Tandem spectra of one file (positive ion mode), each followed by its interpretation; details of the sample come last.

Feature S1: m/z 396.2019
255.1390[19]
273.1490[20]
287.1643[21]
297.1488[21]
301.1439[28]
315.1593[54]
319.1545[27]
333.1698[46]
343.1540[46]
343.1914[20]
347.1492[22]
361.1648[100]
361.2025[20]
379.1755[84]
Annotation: C20H30NO7+; most likely C20H26O7 as [M+NH4]+. No structure assigned. It comes off at 6.9 min.
Peaks: m/z 255.1390 C17H19O2+ | m/z 273.1490 C17H21O3+ | m/z 287.1643 C18H23O3+ | m/z 297.1488 C19H21O3+ (loss of CH9NO4) | m/z 301.1439 C18H21O4+ (loss of C2H9NO3) | m/z 315.1593 C19H23O4+ (loss of CH7NO3) | m/z 319.1545 C18H23O5+ (loss of C2H7NO2) | m/z 333.1698 C19H25O5+ (loss of CH5NO2) | m/z 343.1540 C20H23O5+ (loss of 2 H2O + NH3) | m/z 347.1492 C19H23O6+ (loss of CH7NO) | m/z 361.1648 C20H25O6+ (loss of H2O + NH3) | m/z 379.1755 C20H27O7+ (loss of NH3)

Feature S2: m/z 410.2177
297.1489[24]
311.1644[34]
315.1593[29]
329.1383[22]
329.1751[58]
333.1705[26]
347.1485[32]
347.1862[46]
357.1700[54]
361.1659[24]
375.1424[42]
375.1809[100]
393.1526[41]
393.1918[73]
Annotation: C21H32NO7+; most likely C21H28O7 as [M+NH4]+. No structure assigned. It comes off at 6.9 min.
Peaks: m/z 297.1489 C19H21O3+ | m/z 311.1644 C20H23O3+ (loss of CH9NO4) | m/z 315.1593 C19H23O4+ (loss of C2H9NO3) | m/z 329.1383 C19H21O5+ (loss of C2H11NO2) | m/z 329.1751 C20H25O4+ (loss of CH7NO3) | m/z 333.1705 C19H25O5+ (loss of C2H7NO2) | m/z 347.1485 C19H23O6+ (loss of C2H9NO) | m/z 347.1862 C20H27O5+ (loss of CH5NO2) | m/z 357.1700 C21H25O5+ (loss of 2 H2O + NH3) | m/z 361.1659 C20H25O6+ (loss of CH7NO) | m/z 375.1809 C21H27O6+ (loss of H2O + NH3) | m/z 393.1918 C21H29O7+ (loss of NH3)

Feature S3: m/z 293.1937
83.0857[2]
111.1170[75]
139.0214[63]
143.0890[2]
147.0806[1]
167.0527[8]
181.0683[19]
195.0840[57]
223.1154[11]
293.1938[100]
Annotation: Ion formula C18H29OS+; adduct and structure open. It comes off at 6.9 min.
Peaks: m/z 111.1170 C8H15+ | m/z 139.0214 C7H7OS+ | m/z 167.0527 C9H11OS+ | m/z 181.0683 C10H13OS+ | m/z 195.0840 C11H15OS+ (loss of C7H14) | m/z 223.1154 C13H19OS+ (loss of C5H10) | m/z 293.1938 C18H29OS+ precursor

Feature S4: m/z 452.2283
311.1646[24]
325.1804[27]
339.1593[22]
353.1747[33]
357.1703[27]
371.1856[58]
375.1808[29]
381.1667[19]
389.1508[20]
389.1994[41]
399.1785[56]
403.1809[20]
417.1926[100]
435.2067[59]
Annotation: C23H34NO8+; most likely C23H30O8 as [M+NH4]+. No structure assigned. It comes off at 6.9 min.
Peaks: m/z 311.1646 C20H23O3+ | m/z 325.1804 C21H25O3+ | m/z 339.1593 C21H23O4+ | m/z 353.1747 C22H25O4+ (loss of CH9NO4) | m/z 357.1703 C21H25O5+ (loss of C2H9NO3) | m/z 371.1856 C22H27O5+ (loss of CH7NO3) | m/z 375.1808 C21H27O6+ (loss of C2H7NO2) | m/z 417.1926 C23H29O7+ (loss of H2O + NH3)

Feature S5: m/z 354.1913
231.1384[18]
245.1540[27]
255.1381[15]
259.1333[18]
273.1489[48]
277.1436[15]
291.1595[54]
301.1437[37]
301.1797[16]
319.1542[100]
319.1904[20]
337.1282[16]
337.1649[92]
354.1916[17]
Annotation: C18H28NO6+; most likely C18H24O6 as [M+NH4]+. No structure assigned. It comes off at 6.9 min.
Peaks: m/z 231.1384 C15H19O2+ | m/z 245.1540 C16H21O2+ | m/z 255.1381 C17H19O2+ (loss of CH9NO4) | m/z 259.1333 C16H19O3+ (loss of C2H9NO3) | m/z 273.1489 C17H21O3+ (loss of CH7NO3) | m/z 277.1436 C16H21O4+ (loss of C2H7NO2) | m/z 291.1595 C17H23O4+ (loss of CH5NO2) | m/z 301.1437 C18H21O4+ (loss of 2 H2O + NH3) | m/z 319.1542 C18H23O5+ (loss of H2O + NH3) | m/z 337.1649 C18H25O6+ (loss of NH3) | m/z 354.1916 C18H28NO6+ precursor

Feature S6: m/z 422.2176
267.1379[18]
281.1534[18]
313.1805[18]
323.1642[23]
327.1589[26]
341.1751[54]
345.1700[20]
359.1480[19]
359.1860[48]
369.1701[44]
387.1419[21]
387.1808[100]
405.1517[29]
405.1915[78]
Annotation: C22H32NO7+; most likely C22H28O7 as [M+NH4]+. No structure assigned. It comes off at 6.9 min.
Peaks: m/z 281.1534 C19H21O2+ | m/z 313.1805 C20H25O3+ | m/z 323.1642 C21H23O3+ (loss of CH9NO4) | m/z 327.1589 C20H23O4+ (loss of C2H9NO3) | m/z 341.1751 C21H25O4+ (loss of CH7NO3) | m/z 345.1700 C20H25O5+ (loss of C2H7NO2) | m/z 359.1860 C21H27O5+ (loss of CH5NO2) | m/z 369.1701 C22H25O5+ (loss of 2 H2O + NH3) | m/z 387.1808 C22H27O6+ (loss of H2O + NH3) | m/z 405.1915 C22H29O7+ (loss of NH3)

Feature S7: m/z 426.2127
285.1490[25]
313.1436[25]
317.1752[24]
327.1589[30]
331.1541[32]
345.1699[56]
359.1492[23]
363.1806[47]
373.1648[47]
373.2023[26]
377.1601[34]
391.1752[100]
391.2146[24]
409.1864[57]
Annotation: C21H32NO8+; most likely C21H28O8 as [M+NH4]+. No structure assigned. It comes off at 6.9 min.
Peaks: m/z 285.1490 C18H21O3+ | m/z 313.1436 C19H21O4+ | m/z 317.1752 C19H25O4+ | m/z 327.1589 C20H23O4+ (loss of CH9NO4) | m/z 331.1541 C19H23O5+ (loss of C2H9NO3) | m/z 345.1699 C20H25O5+ (loss of CH7NO3) | m/z 359.1492 C20H23O6+ (loss of CH9NO2) | m/z 363.1806 C20H27O6+ (loss of CH5NO2) | m/z 373.1648 C21H25O6+ (loss of 2 H2O + NH3) | m/z 377.1601 C20H25O7+ (loss of CH7NO) | m/z 391.1752 C21H27O7+ (loss of H2O + NH3) | m/z 409.1864 C21H29O8+ (loss of NH3)

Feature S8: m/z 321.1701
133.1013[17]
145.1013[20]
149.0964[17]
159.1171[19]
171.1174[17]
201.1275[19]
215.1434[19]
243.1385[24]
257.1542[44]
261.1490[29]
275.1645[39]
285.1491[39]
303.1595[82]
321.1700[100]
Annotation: Ion formula C18H25O5+; adduct and structure open. It comes off at 6.9 min.
Peaks: m/z 133.1013 C10H13+ | m/z 145.1013 C11H13+ | m/z 149.0964 C10H13O+ | m/z 159.1171 C12H15+ | m/z 171.1174 C13H15+ | m/z 201.1275 C14H17O+ | m/z 215.1434 C15H19O+ | m/z 243.1385 C16H19O2+ (loss of C2H6O3) | m/z 257.1542 C17H21O2+ (loss of CH2O2 + H2O) | m/z 261.1490 C16H21O3+ (loss of C2H4O2) | m/z 275.1645 C17H23O3+ (loss of CH2O2) | m/z 285.1491 C18H21O3+ (loss of 2 H2O) | m/z 303.1595 C18H23O4+ (loss of H2O) | m/z 321.1700 C18H25O5+ precursor

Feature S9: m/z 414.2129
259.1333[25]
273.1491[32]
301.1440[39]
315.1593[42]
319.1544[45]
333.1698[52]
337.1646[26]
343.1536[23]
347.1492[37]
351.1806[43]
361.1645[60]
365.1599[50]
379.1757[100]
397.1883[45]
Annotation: C20H32NO8+; most likely C20H28O8 as [M+NH4]+. No structure assigned. It comes off at 7.0 min.
Peaks: m/z 273.1491 C17H21O3+ | m/z 301.1440 C18H21O4+ | m/z 315.1593 C19H23O4+ (loss of CH9NO4) | m/z 319.1544 C18H23O5+ (loss of C2H9NO3) | m/z 333.1698 C19H25O5+ (loss of CH7NO3) | m/z 337.1646 C18H25O6+ (loss of C2H7NO2) | m/z 343.1536 C20H23O5+ (loss of H9NO3) | m/z 347.1492 C19H23O6+ (loss of CH9NO2) | m/z 351.1806 C19H27O6+ (loss of CH5NO2) | m/z 361.1645 C20H25O6+ (loss of 2 H2O + NH3) | m/z 365.1599 C19H25O7+ (loss of CH7NO) | m/z 379.1757 C20H27O7+ (loss of H2O + NH3)

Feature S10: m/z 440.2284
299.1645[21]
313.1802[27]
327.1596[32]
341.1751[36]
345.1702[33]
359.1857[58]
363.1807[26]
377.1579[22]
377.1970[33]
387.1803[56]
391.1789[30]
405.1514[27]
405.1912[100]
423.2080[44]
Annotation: C22H34NO8+; most likely C22H30O8 as [M+NH4]+. No structure assigned. It comes off at 7.0 min.
Peaks: m/z 299.1645 C19H23O3+ | m/z 313.1802 C20H25O3+ | m/z 327.1596 C20H23O4+ | m/z 341.1751 C21H25O4+ (loss of CH9NO4) | m/z 345.1702 C20H25O5+ (loss of C2H9NO3) | m/z 359.1857 C21H27O5+ (loss of CH7NO3) | m/z 363.1807 C20H27O6+ (loss of C2H7NO2) | m/z 377.1970 C21H29O6+ (loss of CH5NO2) | m/z 387.1803 C22H27O6+ (loss of 2 H2O + NH3) | m/z 405.1912 C22H29O7+ (loss of H2O + NH3)

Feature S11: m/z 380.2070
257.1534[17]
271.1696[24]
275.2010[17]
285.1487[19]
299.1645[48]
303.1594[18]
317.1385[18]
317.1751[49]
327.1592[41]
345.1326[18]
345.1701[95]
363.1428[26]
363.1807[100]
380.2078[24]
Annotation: Ion formula C20H30NO6+; adduct and structure open. It comes off at 7.0 min.
Peaks: m/z 257.1534 C17H21O2+ | m/z 271.1696 C18H23O2+ | m/z 275.2010 C18H27O2+ | m/z 285.1487 C18H21O3+ (loss of C2H9NO3) | m/z 299.1645 C19H23O3+ (loss of CH7NO3) | m/z 303.1594 C18H23O4+ (loss of C2H7NO2) | m/z 317.1385 C18H21O5+ (loss of C2H9NO) | m/z 317.1751 C19H25O4+ (loss of CH5NO2) | m/z 327.1592 C20H23O4+ (loss of 2 H2O + NH3) | m/z 345.1701 C20H25O5+ (loss of H2O + NH3) | m/z 363.1807 C20H27O6+ (loss of NH3) | m/z 380.2078 C20H30NO6+ precursor

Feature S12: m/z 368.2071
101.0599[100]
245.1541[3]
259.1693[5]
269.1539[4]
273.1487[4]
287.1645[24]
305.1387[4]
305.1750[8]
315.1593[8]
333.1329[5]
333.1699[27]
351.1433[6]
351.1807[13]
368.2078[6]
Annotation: C19H30NO6+; most likely C19H26O6 as [M+NH4]+. No structure assigned. It comes off at 7.0 min.
Peaks: m/z 101.0599 C5H9O2+ | m/z 259.1693 C17H23O2+ | m/z 287.1645 C18H23O3+ (loss of CH7NO3) | m/z 305.1387 C17H21O5+ (loss of C2H9NO) | m/z 305.1750 C18H25O4+ (loss of CH5NO2) | m/z 315.1593 C19H23O4+ (loss of 2 H2O + NH3) | m/z 333.1699 C19H25O5+ (loss of H2O + NH3) | m/z 351.1807 C19H27O6+ (loss of NH3) | m/z 368.2078 C19H30NO6+ precursor

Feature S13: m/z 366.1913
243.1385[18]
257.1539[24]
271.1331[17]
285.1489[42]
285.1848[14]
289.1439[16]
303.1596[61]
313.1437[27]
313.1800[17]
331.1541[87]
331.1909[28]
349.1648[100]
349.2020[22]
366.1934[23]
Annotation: C19H28NO6+; most likely C19H24O6 as [M+NH4]+. No structure assigned. It comes off at 7.0 min.
Peaks: m/z 243.1385 C16H19O2+ | m/z 257.1539 C17H21O2+ | m/z 271.1331 C17H19O3+ (loss of C2H9NO3) | m/z 285.1489 C18H21O3+ (loss of CH7NO3) | m/z 289.1439 C17H21O4+ (loss of C2H7NO2) | m/z 303.1596 C18H23O4+ (loss of CH5NO2) | m/z 313.1437 C19H21O4+ (loss of 2 H2O + NH3) | m/z 331.1541 C19H23O5+ (loss of H2O + NH3) | m/z 349.1648 C19H25O6+ (loss of NH3) | m/z 366.1934 C19H28NO6+ precursor

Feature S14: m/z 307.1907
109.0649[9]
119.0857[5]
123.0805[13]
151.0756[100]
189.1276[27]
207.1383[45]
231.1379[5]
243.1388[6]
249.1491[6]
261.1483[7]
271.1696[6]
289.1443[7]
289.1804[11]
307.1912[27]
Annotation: Ion formula C18H27O4+; adduct and structure open. It comes off at 7.0 min.
Peaks: m/z 109.0649 C7H9O+ | m/z 119.0857 C9H11+ | m/z 123.0805 C8H11O+ | m/z 151.0756 C9H11O2+ | m/z 189.1276 C13H17O+ | m/z 207.1383 C13H19O2+ | m/z 231.1379 C15H19O2+ (loss of C3H8O2) | m/z 243.1388 C16H19O2+ (loss of C2H8O2) | m/z 249.1491 C15H21O3+ (loss of C3H6O) | m/z 261.1483 C16H21O3+ (loss of C2H6O) | m/z 271.1696 C18H23O2+ (loss of 2 H2O) | m/z 289.1804 C18H25O3+ (loss of H2O) | m/z 307.1912 C18H27O4+ precursor

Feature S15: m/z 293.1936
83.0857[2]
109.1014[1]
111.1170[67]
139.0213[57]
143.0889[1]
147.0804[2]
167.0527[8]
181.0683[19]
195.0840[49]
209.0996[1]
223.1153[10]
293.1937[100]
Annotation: Ion formula C18H29OS+; adduct and structure open. It comes off at 7.0 min.
Peaks: m/z 111.1170 C8H15+ | m/z 139.0213 C7H7OS+ | m/z 167.0527 C9H11OS+ | m/z 181.0683 C10H13OS+ | m/z 195.0840 C11H15OS+ (loss of C7H14) | m/z 223.1153 C13H19OS+ (loss of C5H10) | m/z 293.1937 C18H29OS+ precursor

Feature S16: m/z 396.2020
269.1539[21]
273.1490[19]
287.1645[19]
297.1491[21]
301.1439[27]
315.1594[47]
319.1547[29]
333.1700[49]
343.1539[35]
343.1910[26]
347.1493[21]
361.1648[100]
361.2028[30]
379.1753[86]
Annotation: C20H30NO7+; most likely C20H26O7 as [M+NH4]+. No structure assigned. It comes off at 7.0 min.
Peaks: m/z 269.1539 C18H21O2+ | m/z 273.1490 C17H21O3+ | m/z 287.1645 C18H23O3+ | m/z 297.1491 C19H21O3+ (loss of CH9NO4) | m/z 301.1439 C18H21O4+ (loss of C2H9NO3) | m/z 315.1594 C19H23O4+ (loss of CH7NO3) | m/z 319.1547 C18H23O5+ (loss of C2H7NO2) | m/z 333.1700 C19H25O5+ (loss of CH5NO2) | m/z 343.1539 C20H23O5+ (loss of 2 H2O + NH3) | m/z 347.1493 C19H23O6+ (loss of CH7NO) | m/z 361.1648 C20H25O6+ (loss of H2O + NH3) | m/z 379.1753 C20H27O7+ (loss of NH3)

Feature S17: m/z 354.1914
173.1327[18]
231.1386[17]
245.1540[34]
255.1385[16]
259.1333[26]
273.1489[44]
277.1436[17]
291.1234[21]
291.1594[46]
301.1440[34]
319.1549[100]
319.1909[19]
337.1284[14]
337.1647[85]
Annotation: C18H28NO6+; most likely C18H24O6 as [M+NH4]+. No structure assigned. It comes off at 7.0 min.
Peaks: m/z 173.1327 C13H17+ | m/z 231.1386 C15H19O2+ | m/z 245.1540 C16H21O2+ | m/z 255.1385 C17H19O2+ (loss of CH9NO4) | m/z 259.1333 C16H19O3+ (loss of C2H9NO3) | m/z 273.1489 C17H21O3+ (loss of CH7NO3) | m/z 277.1436 C16H21O4+ (loss of C2H7NO2) | m/z 291.1234 C16H19O5+ (loss of C2H9NO) | m/z 291.1594 C17H23O4+ (loss of CH5NO2) | m/z 301.1440 C18H21O4+ (loss of 2 H2O + NH3) | m/z 319.1549 C18H23O5+ (loss of H2O + NH3) | m/z 337.1647 C18H25O6+ (loss of NH3)

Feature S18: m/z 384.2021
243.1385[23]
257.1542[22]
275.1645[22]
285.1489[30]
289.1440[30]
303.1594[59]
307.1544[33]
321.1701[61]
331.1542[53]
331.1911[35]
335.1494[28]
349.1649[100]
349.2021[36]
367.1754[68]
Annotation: C19H30NO7+; most likely C19H26O7 as [M+NH4]+. No structure assigned. It comes off at 7.0 min.
Peaks: m/z 243.1385 C16H19O2+ | m/z 257.1542 C17H21O2+ | m/z 275.1645 C17H23O3+ | m/z 285.1489 C18H21O3+ (loss of CH9NO4) | m/z 289.1440 C17H21O4+ (loss of C2H9NO3) | m/z 303.1594 C18H23O4+ (loss of CH7NO3) | m/z 307.1544 C17H23O5+ (loss of C2H7NO2) | m/z 321.1701 C18H25O5+ (loss of CH5NO2) | m/z 331.1542 C19H23O5+ (loss of 2 H2O + NH3) | m/z 335.1494 C18H23O6+ (loss of CH7NO) | m/z 349.1649 C19H25O6+ (loss of H2O + NH3) | m/z 367.1754 C19H27O7+ (loss of NH3)

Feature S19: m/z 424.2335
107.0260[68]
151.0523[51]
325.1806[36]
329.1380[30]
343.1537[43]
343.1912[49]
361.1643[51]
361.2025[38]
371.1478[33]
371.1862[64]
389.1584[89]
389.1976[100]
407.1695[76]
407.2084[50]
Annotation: C22H34NO7+; most likely C22H30O7 as [M+NH4]+. No structure assigned. It comes off at 7.0 min.
Peaks: m/z 325.1806 C21H25O3+ (loss of CH9NO4) | m/z 329.1380 C19H21O5+ (loss of C3H13NO2) | m/z 343.1537 C20H23O5+ (loss of C2H11NO2) | m/z 343.1912 C21H27O4+ (loss of CH7NO3) | m/z 361.1643 C20H25O6+ (loss of C2H9NO) | m/z 361.2025 C21H29O5+ (loss of CH5NO2) | m/z 371.1862 C22H27O5+ (loss of 2 H2O + NH3) | m/z 389.1976 C22H29O6+ (loss of H2O + NH3)

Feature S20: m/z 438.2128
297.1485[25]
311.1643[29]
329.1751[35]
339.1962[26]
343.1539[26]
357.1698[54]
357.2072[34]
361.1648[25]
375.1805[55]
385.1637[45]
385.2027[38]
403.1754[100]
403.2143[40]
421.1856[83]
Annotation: C22H32NO8+; most likely C22H28O8 as [M+NH4]+. No structure assigned. It comes off at 7.0 min.
Peaks: m/z 297.1485 C19H21O3+ | m/z 311.1643 C20H23O3+ | m/z 329.1751 C20H25O4+ | m/z 343.1539 C20H23O5+ (loss of C2H9NO3) | m/z 357.1698 C21H25O5+ (loss of CH7NO3) | m/z 361.1648 C20H25O6+ (loss of C2H7NO2) | m/z 375.1805 C21H27O6+ (loss of CH5NO2) | m/z 403.1754 C22H27O7+ (loss of H2O + NH3) | m/z 421.1856 C22H29O8+ (loss of NH3)

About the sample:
Source given for the study: Ocean Environmental Samples
Mass spectrometer: Q Exactive
Method: Q Exactive
Project: 220420 EcoHABMBARI0421 EnvMetabOrbi
